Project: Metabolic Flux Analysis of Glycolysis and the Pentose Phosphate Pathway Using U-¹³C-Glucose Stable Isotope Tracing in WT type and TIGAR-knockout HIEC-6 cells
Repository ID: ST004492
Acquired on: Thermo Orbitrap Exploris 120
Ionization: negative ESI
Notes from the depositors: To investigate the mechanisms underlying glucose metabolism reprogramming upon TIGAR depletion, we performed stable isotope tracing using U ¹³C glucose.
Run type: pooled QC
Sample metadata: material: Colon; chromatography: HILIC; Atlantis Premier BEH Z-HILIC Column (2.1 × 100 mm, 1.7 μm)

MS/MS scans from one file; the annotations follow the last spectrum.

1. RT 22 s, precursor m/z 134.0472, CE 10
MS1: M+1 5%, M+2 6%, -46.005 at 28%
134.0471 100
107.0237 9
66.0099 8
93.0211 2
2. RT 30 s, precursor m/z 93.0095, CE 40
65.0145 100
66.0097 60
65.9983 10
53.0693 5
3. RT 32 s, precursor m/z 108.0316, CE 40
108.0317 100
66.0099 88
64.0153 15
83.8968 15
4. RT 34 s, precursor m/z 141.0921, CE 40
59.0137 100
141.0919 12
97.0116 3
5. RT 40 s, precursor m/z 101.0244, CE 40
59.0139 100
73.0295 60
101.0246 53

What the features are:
1 (134.0472): Composition C5H4N5-; not identified further.
2 (93.0095): Likely formula C4H2N2O ([M-H]-, ion C4HN2O-). (p = 0.97).
Possible structures for C4H2N2O [M-H]- (probability): 2-(hydroxymethylidene)propanedinitrile, N#CC(C#N)=CO: 40%; something else: 60%
Fragment ions: m/z 65.9983 C3NO- (loss of HCN); m/z 65.0145 C3HN2- (loss of CO)
3 (108.0316): Likely formula C3H3N5 ([M-H]-, ion C3H2N5-). (p = 0.93)
4 (141.0921): Likely formula C8H14O2 ([M-H]-, ion C8H13O2-). (p = 0.90).
Fragment ions: m/z 141.0919 C8H13O2- (precursor); m/z 59.0137 C2H3O2- (loss of C6H10)
5 (101.0244): Composition C4H5O3-; not identified further.
Fragment ions: m/z 101.0246 C4H5O3- (precursor); m/z 73.0295 C3H5O2- (loss of CO); m/z 59.0139 C2H3O2- (loss of C2H2O)
